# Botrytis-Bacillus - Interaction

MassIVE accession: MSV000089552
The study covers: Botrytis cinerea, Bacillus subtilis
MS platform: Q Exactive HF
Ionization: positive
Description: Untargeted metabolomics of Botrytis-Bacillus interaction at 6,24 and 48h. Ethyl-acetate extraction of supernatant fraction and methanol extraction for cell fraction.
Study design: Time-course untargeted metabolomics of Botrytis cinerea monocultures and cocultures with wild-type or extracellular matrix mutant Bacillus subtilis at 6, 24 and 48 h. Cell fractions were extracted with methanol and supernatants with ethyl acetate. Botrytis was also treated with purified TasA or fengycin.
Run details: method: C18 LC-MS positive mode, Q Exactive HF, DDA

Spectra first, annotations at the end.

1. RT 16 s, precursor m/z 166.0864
166.0862 -> 100 [C9H12NO2+ precursor]
120.0810 -> 25 [C8H10N+ (loss of CH2O2)]
148.0757 -> 18 [C9H10NO+ (loss of H2O)]
123.0681 -> 7 [C7H9NO+•]
108.0447 -> 6 [C6H6NO+ (loss of C3H6O)]
122.0603 -> 3 [C7H8NO+ (loss of C2H4O)]
126.0550 -> 2 [C6H8NO2+ (loss of C3H4)]
138.0549 -> 2 [C7H8NO2+ (loss of C2H4)]
148.1119 -> 2
136.0756 -> 1 [C8H10NO+ (loss of CH2O)]
113.0350 -> 1
103.0545 -> 1
133.0521 -> 1
124.0765 -> 1
109.0523 -> 1
148.0400 -> 1
107.0497 -> 1
131.0493 -> 1
146.0601 -> 1
94.0655 -> 1
121.0890 -> 1
137.0835 -> 1
2. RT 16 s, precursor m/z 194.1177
194.1175 -> 100 [C11H16NO2+ precursor]
136.0757 -> 16 [C8H10NO+ (loss of C3H6O)]
176.1070 -> 12 [C11H14NO+ (loss of H2O)]
148.0757 -> 5 [C9H10NO+ (loss of C2H6O)]
176.0703 -> 4
137.0836 -> 4 [C8H11NO+•]
152.0709 -> 3 [C8H10NO2+ (loss of C3H6)]
166.0862 -> 3 [C9H12NO2+ (loss of C2H4)]
134.0600 -> 2 [C8H8NO+ (loss of C3H8O)]
147.9928 -> 2
161.0838 -> 2 [C10H11NO+•]
137.9718 -> 2
166.0040 -> 2
122.0602 -> 1 [C7H8NO+ (loss of C4H8O)]
91.9672 -> 1
165.0785 -> 1
81.0340 -> 1 [C5H5O+ (loss of C6H11NO)]
146.0605 -> 1 [C9H8NO+ (loss of C2H8O)]
148.1120 -> 1 [C10H14N+ (loss of CH2O2)]
117.9825 -> 1
150.0915 -> 1 [C9H12NO+ (loss of C2H4O)]
120.0808 -> 1 [C8H10N+ (loss of C3H6O2)]
121.0647 -> 1 [C8H9O+ (loss of C3H7NO)]
150.0085 -> 1
135.0676 -> 1
151.0990 -> 1
158.0961 -> 1 [C11H12N+ (loss of 2 H2O)]
150.0553 -> 1 [C8H8NO2+ (loss of C3H8)]
134.0966 -> 1 [C9H12N+ (loss of C2H4O2)]
149.0593 -> 1 [C9H9O2+ (loss of C2H7N)]
73.9563 -> 1
138.0545 -> 1 [C7H8NO2+ (loss of C4H8)]
168.0193 -> 1
135.0797 -> 1
119.9622 -> 1
124.0755 -> 1
3. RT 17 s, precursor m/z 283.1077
283.1074 -> 100 [C16H15N2O3+ precursor]
211.0865 -> 57 [C13H11N2O+ (loss of C3H4O2)]
239.0813 -> 42 [C14H11N2O2+ (loss of C2H4O)]
185.0709 -> 26 [C11H9N2O+ (loss of C5H6O2)]
247.0864 -> 17 [C16H11N2O+ (loss of 2 H2O)]
235.0864 -> 11 [C15H11N2O+ (loss of CH4O2)]
265.0970 -> 9 [C16H13N2O2+ (loss of H2O)]
213.0657 -> 8 [C12H9N2O2+ (loss of C4H6O)]
223.0865 -> 4 [C14H11N2O+ (loss of C2H4O2)]
222.0788 -> 4
137.0461 -> 4
236.0946 -> 3
237.1019 -> 3 [C15H13N2O+ (loss of CH2O2)]
136.0618 -> 3
169.0761 -> 3 [C11H9N2+ (loss of C5H6O3)]
219.0921 -> 3 [C15H11N2+ (loss of CH2O2 + H2O)]
207.0918 -> 2
137.0661 -> 2
167.0601 -> 2
176.9696 -> 1
206.0842 -> 1
193.0756 -> 1
253.0964 -> 1
208.0996 -> 1
4. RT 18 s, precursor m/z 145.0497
99.0444 -> 100 [C5H7O2+ (loss of CH2O2)]
71.0498 -> 39 [C4H7O+ (loss of C2H2O3)]
127.0391 -> 19 [C6H7O3+ (loss of H2O)]
81.0341 -> 12 [C5H5O+ (loss of CH2O2 + H2O)]
145.0495 -> 10 [C6H9O4+ precursor]
53.0393 -> 6 [C4H5+ (loss of C2H4O4)]
59.9411 -> 6
85.0289 -> 5 [C4H5O2+ (loss of C2H4O2)]
55.0185 -> 5 [C3H3O+ (loss of C3H6O3)]
57.0342 -> 4 [C3H5O+ (loss of C3H4O3)]
117.9701 -> 3
56.9654 -> 2
100.9675 -> 2
5. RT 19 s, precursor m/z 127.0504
127.0501 -> 100 [C5H7N2O2+ precursor]
110.0239 -> 41 [C5H4NO2+ (loss of NH3)]
84.0449 -> 14 [C4H6NO+ (loss of HNCO)]
109.0400 -> 12 [C5H5N2O+ (loss of H2O)]
109.0482 -> 6
82.0293 -> 4 [C4H4NO+ (loss of CH3NO)]
109.0289 -> 3
56.0502 -> 3 [C3H6N+ (loss of C2HNO2)]
81.0341 -> 3
99.0445 -> 2
54.0345 -> 2 [C3H4N+ (loss of C2H3NO2)]
56.9655 -> 2
71.0497 -> 1
81.0452 -> 1 [C4H5N2+ (loss of CH2O2)]
6. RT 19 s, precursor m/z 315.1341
283.1076 -> 100 [C16H15N2O3+ (loss of CH4O)]
239.0813 -> 22 [C14H11N2O2+ (loss of C3H8O2)]
211.0864 -> 22 [C13H11N2O+ (loss of C4H8O3)]
185.0710 -> 12 [C11H9N2O+ (loss of C6H10O3)]
247.0864 -> 12 [C16H11N2O+ (loss of CH8O3)]
227.0227 -> 11
171.0128 -> 8
225.0603 -> 8
235.0867 -> 7 [C15H11N2O+ (loss of C2H8O3)]
98.9758 -> 6
116.9862 -> 6
265.0971 -> 5 [C16H13N2O2+ (loss of CH6O2)]
213.0653 -> 4 [C12H9N2O2+ (loss of C5H10O2)]
116.9665 -> 4
185.0123 -> 4
139.0500 -> 4
111.0442 -> 4
134.9963 -> 4
243.0692 -> 3
142.9820 -> 3
245.0318 -> 3
56.9656 -> 3
213.0236 -> 2
223.0122 -> 2
7. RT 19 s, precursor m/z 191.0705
117.0701 -> 100 [C9H9+ (loss of C2H2O3)]
109.0288 -> 97 [C6H5O2+ (loss of C5H6O)]
97.0288 -> 68 [C5H5O2+ (loss of C6H6O)]
115.0545 -> 68 [C9H7+ (loss of C2H4O3)]
125.0237 -> 58 [C6H5O3+ (loss of C5H6)]
110.0366 -> 48 [C6H6O2+•]
173.0562 -> 44
160.0520 -> 43 [C10H8O2+•]
121.0288 -> 37 [C7H5O2+ (loss of C4H6O)]
173.0711 -> 34
161.0598 -> 34 [C10H9O2+ (loss of CH2O)]
81.0339 -> 34 [C5H5O+ (loss of C6H6O2)]
127.0387 -> 30 [C6H7O3+ (loss of C5H4)]
163.0181 -> 29
133.0650 -> 27 [C9H9O+ (loss of C2H2O2)]
105.0701 -> 26 [C8H9+ (loss of C3H2O3)]
91.0546 -> 26 [C7H7+ (loss of C4H4O3)]
128.0471 -> 25
99.0444 -> 24 [C5H7O2+ (loss of C6H4O)]
147.0094 -> 24
145.0649 -> 22 [C10H9O+ (loss of CH2O2)]
107.0494 -> 20 [C7H7O+ (loss of C4H4O2)]
163.0045 -> 19
95.0494 -> 19 [C6H7O+ (loss of C5H4O2)]
73.0651 -> 19
121.0648 -> 18 [C8H9O+ (loss of C3H2O2)]
56.9654 -> 18
55.0185 -> 14 [C3H3O+ (loss of C8H8O2)]
131.0681 -> 13
69.0338 -> 13 [C4H5O+ (loss of C7H6O2)]
73.0289 -> 13 [C3H5O2+ (loss of C8H6O)]
111.0442 -> 13 [C6H7O2+ (loss of C5H4O)]
53.0392 -> 12 [C4H5+ (loss of C7H6O3)]
163.0743 -> 12
85.0288 -> 12 [C4H5O2+ (loss of C7H6O)]
127.0499 -> 11
8. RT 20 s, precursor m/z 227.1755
86.0970 -> 100 [C5H12N+ (loss of C7H11NO2)]
227.1757 -> 33 [C12H23N2O2+ precursor]
182.1540 -> 23 [C11H20NO+ (loss of CH3NO)]
114.0913 -> 16 [C6H12NO+ (loss of C6H11NO)]
154.1586 -> 10 [C10H20N+ (loss of C2H3NO2)]
125.0708 -> 10 [C6H9N2O+ (loss of C6H14O)]
199.1799 -> 9 [C11H23N2O+ (loss of CO)]
111.0443 -> 7 [C6H7O2+ (loss of C6H16N2)]
173.0104 -> 6
98.0966 -> 5 [C6H12N+ (loss of C6H11NO2)]
72.0449 -> 5 [C3H6NO+ (loss of C9H17NO)]
70.0656 -> 5 [C4H8N+ (loss of C8H15NO2)]
56.9655 -> 5
172.9933 -> 4
98.9757 -> 4
134.9965 -> 4
191.0225 -> 3
130.9826 -> 3
58.9886 -> 3
116.9861 -> 3
119.0045 -> 3
71.0858 -> 2
211.1068 -> 2
69.0341 -> 2

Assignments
1 (166.0864): The ion is C9H12NO2+.
2 (194.1177): C11H16NO2+; most likely C11H15NO2 as [M+H]+. No structure assigned.
Ranked candidates for C11H15NO2 [M+H]+: CC(=O)CC(C)Nc1ccc(O)cc1: 22%; 1-(2-Amino-4-hydroxy-3-propylphenyl)ethan-1-one, CCCc1c(O)ccc(C(C)=O)c1N: 4%; other: 74%
3 (283.1077): The ion is C16H15N2O3+.
4 (145.0497): The ion is C6H9O4+.
5 (127.0504): Thymine, C5H6N2O2, [M+H]+, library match (level 2). SMILES Cc1cnc(O)nc1O
6 (315.1341): C17H19N2O4+; most likely C17H18N2O4 as [M+H]+. No structure assigned.
Ranked candidates for C17H18N2O4 [M+H]+: COC(CC(=O)c1nccc2c1[nH]c1ccccc12)C(O)CO (in silico): 9%; COC(CC(O)CO)C(=O)c1nccc2c1[nH]c1ccccc12 (in silico): 4%; other: 87%
7 (191.0705): The ion is C11H11O3+.
8 (227.1755): C12H23N2O2+; most likely C12H22N2O2 as [M+H]+. No structure assigned.
Ranked candidates for C12H22N2O2 [M+H]+: Cyclo(L-leucyl-leucyl), CC(C)CC1NC(=O)C(CC(C)C)NC1=O: 51%; Cyclo-(Leu-Ile), CCC(C)C1N=C(O)C(CC(C)C)N=C1O: 4%; other: 45%
